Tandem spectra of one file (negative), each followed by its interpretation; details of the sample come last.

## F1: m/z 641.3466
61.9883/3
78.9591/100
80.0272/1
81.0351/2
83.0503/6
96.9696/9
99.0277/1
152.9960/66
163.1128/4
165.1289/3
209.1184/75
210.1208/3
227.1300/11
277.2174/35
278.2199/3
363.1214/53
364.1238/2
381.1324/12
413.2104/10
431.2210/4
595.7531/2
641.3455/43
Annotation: Ion formula C33H54O10P-; adduct and structure open. Class: Glycerophospholipids. Collision energy 27.5.
Annotated peaks: 78.9591 O3P-; 83.0503 C5H7O-; 96.9696 H2O4P-; 152.9960 C3H6O5P-; 163.1128 C11H15O-; 209.1184 C12H17O3-; 227.1300 C12H19O4-; 277.2174 C18H29O2-; 363.1214 C15H24O8P-; 381.1324 C15H26O9P-; 413.2104 C21H34O6P-; 431.2210 C21H36O7P-; 641.3455 C33H54O10P- (precursor)

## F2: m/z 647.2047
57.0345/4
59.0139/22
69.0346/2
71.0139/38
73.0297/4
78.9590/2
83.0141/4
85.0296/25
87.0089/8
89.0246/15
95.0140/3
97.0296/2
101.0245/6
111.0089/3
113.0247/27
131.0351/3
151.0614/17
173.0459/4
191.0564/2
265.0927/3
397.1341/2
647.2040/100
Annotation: Ion formula C24H39O20-; adduct and structure open. Collision energy 27.5.
Annotated peaks: 57.0345 C3H5O-; 59.0139 C2H3O2-; 69.0346 C4H5O-; 71.0139 C3H3O2-; 73.0297 C3H5O2-; 83.0141 C4H3O2-; 85.0296 C4H5O2-; 87.0089 C3H3O3-; 89.0246 C3H5O3-; 95.0140 C5H3O2-; 97.0296 C5H5O2-; 101.0245 C4H5O3-; 111.0089 C5H3O3-; 113.0247 C5H5O3-; 131.0351 C5H7O4-; 151.0614 C5H11O5-; 173.0459 C7H9O5-; 191.0564 C7H11O6-; 265.0927 C10H17O8-; 647.2040 C24H39O20- (precursor)

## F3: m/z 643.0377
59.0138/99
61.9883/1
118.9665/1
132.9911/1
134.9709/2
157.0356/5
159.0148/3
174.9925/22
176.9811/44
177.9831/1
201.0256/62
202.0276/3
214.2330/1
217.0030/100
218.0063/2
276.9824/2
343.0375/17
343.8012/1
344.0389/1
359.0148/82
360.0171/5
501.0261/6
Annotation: No confident match or formula. Collision energy 27.5.

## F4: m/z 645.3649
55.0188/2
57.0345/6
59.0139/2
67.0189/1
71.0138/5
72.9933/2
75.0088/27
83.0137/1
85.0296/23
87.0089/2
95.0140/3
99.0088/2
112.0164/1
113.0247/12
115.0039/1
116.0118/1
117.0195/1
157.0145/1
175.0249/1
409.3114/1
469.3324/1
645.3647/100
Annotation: Ion formula C36H53O10-; adduct and structure open. Class: Prenol lipids. Collision energy 27.5.
Annotated peaks: 55.0188 C3H3O-; 57.0345 C3H5O-; 59.0139 C2H3O2-; 71.0138 C3H3O2-; 72.9933 C2HO3-; 75.0088 C2H3O3-; 83.0137 C4H3O2-; 85.0296 C4H5O2-; 87.0089 C3H3O3-; 95.0140 C5H3O2-; 99.0088 C4H3O3-; 113.0247 C5H5O3-; 157.0145 C6H5O5-; 645.3647 C36H53O10- (precursor)

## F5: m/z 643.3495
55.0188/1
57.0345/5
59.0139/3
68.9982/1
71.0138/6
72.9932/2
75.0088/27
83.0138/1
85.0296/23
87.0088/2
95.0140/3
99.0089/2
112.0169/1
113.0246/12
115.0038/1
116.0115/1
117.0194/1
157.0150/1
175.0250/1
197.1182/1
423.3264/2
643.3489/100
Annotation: C36H51O10-; most likely C36H52O10 as [M-H]-. No structure assigned. Collision energy 27.5.
Annotated peaks: 55.0188 C3H3O-; 57.0345 C3H5O-; 59.0139 C2H3O2-; 71.0138 C3H3O2-; 72.9932 C2HO3-; 75.0088 C2H3O3-; 83.0138 C4H3O2-; 85.0296 C4H5O2-; 87.0088 C3H3O3-; 95.0140 C5H3O2-; 99.0089 C4H3O3-; 113.0246 C5H5O3-; 157.0150 C6H5O5-; 643.3489 C36H51O10- (precursor)

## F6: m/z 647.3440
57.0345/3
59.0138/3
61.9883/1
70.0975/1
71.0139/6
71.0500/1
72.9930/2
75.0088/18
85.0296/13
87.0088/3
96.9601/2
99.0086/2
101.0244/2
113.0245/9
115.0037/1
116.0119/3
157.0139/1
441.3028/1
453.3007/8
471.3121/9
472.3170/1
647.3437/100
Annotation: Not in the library, but it fragments like Monoglucuronylglycyrrhetinic acid (CC1(C(=O)O)CCC2(C)CCC3(C)C(=CC(=O)C4C5(C)CCC(OC6OC(C(=O)O)C(O)C(O)C6O)C(C)(C)C5CCC43C)C2C1) offset by +1.9793 = +O -CH2. So [M-H]- of C35H52O11. The formula is firmer than the structure. Collision energy 27.5.
Annotated peaks: 57.0345 C3H5O-; 59.0138 C2H3O2-; 71.0139 C3H3O2-; 72.9930 C2HO3-; 75.0088 C2H3O3-; 85.0296 C4H5O2-; 87.0088 C3H3O3-; 99.0086 C4H3O3-; 113.0245 C5H5O3-; 115.0037 C4H3O4-; 157.0139 C6H5O5-; 471.3121 C29H43O5-; 647.3437 C35H51O11- (precursor)

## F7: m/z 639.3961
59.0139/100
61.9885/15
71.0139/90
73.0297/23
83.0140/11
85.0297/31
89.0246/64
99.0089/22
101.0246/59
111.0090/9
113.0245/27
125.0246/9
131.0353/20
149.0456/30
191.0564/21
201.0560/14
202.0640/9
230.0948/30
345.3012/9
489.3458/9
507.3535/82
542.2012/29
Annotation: Ion formula C31H59O13-; adduct and structure open. Collision energy 27.5.
Annotated peaks: 59.0139 C2H3O2-; 71.0139 C3H3O2-; 73.0297 C3H5O2-; 83.0140 C4H3O2-; 85.0297 C4H5O2-; 89.0246 C3H5O3-; 99.0089 C4H3O3-; 101.0246 C4H5O3-; 111.0090 C5H3O3-; 113.0245 C5H5O3-; 125.0246 C6H5O3-; 131.0353 C5H7O4-; 149.0456 C5H9O5-; 191.0564 C7H11O6-; 201.0560 C12H9O3-; 230.0948 C14H14O3-•; 345.3012 C20H41O4-; 489.3458 C26H49O8-; 507.3535 C26H51O9-

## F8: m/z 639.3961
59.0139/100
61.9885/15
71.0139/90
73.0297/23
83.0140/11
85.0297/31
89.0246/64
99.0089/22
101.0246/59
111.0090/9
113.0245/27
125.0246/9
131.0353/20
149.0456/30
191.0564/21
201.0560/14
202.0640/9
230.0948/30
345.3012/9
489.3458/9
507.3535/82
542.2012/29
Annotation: Ion formula C31H59O13-; adduct and structure open. Collision energy 27.5.
Annotated peaks: 59.0139 C2H3O2-; 71.0139 C3H3O2-; 73.0297 C3H5O2-; 83.0140 C4H3O2-; 85.0297 C4H5O2-; 89.0246 C3H5O3-; 99.0089 C4H3O3-; 101.0246 C4H5O3-; 111.0090 C5H3O3-; 113.0245 C5H5O3-; 125.0246 C6H5O3-; 131.0353 C5H7O4-; 149.0456 C5H9O5-; 191.0564 C7H11O6-; 201.0560 C12H9O3-; 230.0948 C14H14O3-•; 345.3012 C20H41O4-; 489.3458 C26H49O8-; 507.3535 C26H51O9-

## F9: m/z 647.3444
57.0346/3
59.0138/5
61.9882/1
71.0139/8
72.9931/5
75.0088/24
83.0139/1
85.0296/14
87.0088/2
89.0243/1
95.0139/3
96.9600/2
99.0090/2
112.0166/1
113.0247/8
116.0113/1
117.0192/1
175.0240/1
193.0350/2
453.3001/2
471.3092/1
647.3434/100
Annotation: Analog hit: Monoglucuronylglycyrrhetinic acid | CC1(C(=O)O)CCC2(C)CCC3(C)C(=CC(=O)C4C5(C)CCC(OC6OC(C(=O)O)C(O)C(O)C6O)C(C)(C)C5CCC43C)C2C1 | [M-H]- | delta +1.9793 | +O -CH2. Ion C35H51O11-, neutral C35H52O11. Treat the relationship as a lead only. Collision energy 27.5.
Annotated peaks: 57.0346 C3H5O-; 59.0138 C2H3O2-; 71.0139 C3H3O2-; 72.9931 C2HO3-; 75.0088 C2H3O3-; 83.0139 C4H3O2-; 85.0296 C4H5O2-; 87.0088 C3H3O3-; 89.0243 C3H5O3-; 95.0139 C5H3O2-; 99.0090 C4H3O3-; 113.0247 C5H5O3-; 117.0192 C4H5O4-; 647.3434 C35H51O11- (precursor)

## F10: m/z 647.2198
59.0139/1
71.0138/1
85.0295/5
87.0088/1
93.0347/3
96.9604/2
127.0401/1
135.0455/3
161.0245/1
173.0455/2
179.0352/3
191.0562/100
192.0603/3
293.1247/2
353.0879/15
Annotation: Tentative composition C28H39O17-. Collision energy 27.5.
Annotated peaks: 85.0295 C4H5O2-; 191.0562 C7H11O6-; 353.0879 C16H17O9-

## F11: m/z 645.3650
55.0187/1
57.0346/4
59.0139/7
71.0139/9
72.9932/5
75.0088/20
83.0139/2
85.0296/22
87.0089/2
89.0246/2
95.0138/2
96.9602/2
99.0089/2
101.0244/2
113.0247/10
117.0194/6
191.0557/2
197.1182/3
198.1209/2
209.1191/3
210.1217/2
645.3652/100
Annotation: Ion formula C36H53O10-; adduct and structure open. Class: Prenol lipids. Collision energy 27.5.
Annotated peaks: 55.0187 C3H3O-; 57.0346 C3H5O-; 59.0139 C2H3O2-; 71.0139 C3H3O2-; 72.9932 C2HO3-; 75.0088 C2H3O3-; 83.0139 C4H3O2-; 85.0296 C4H5O2-; 87.0089 C3H3O3-; 89.0246 C3H5O3-; 95.0138 C5H3O2-; 99.0089 C4H3O3-; 101.0244 C4H5O3-; 113.0247 C5H5O3-; 117.0194 C4H5O4-; 191.0557 C7H11O6-; 197.1182 C11H17O3-; 209.1191 C12H17O3-; 645.3652 C36H53O10- (precursor)

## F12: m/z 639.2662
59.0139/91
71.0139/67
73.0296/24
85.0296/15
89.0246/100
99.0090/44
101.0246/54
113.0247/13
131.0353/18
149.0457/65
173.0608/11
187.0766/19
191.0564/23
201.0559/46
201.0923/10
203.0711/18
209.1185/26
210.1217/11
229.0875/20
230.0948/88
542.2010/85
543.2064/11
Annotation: Tentative composition C31H43O14-. Collision energy 27.5.
Annotated peaks: 59.0139 C2H3O2-; 71.0139 C3H3O2-; 73.0296 C3H5O2-; 85.0296 C4H5O2-; 89.0246 C3H5O3-; 99.0090 C4H3O3-; 101.0246 C4H5O3-; 113.0247 C5H5O3-; 131.0353 C5H7O4-; 149.0457 C5H9O5-; 173.0608 C11H9O2-; 187.0766 C12H11O2-; 191.0564 C7H11O6-; 201.0559 C12H9O3-; 201.0923 C13H13O2-; 203.0711 C12H11O3-; 209.1185 C12H17O3-; 229.0875 C14H13O3-; 230.0948 C14H14O3-•; 542.2010 C25H34O13-•

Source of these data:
Source given for the study: Ilex latifolia
MS platform: Q Exactive
Data set: Reference metabolome of Ilex latifolia, several tissues, redundant spectra removed
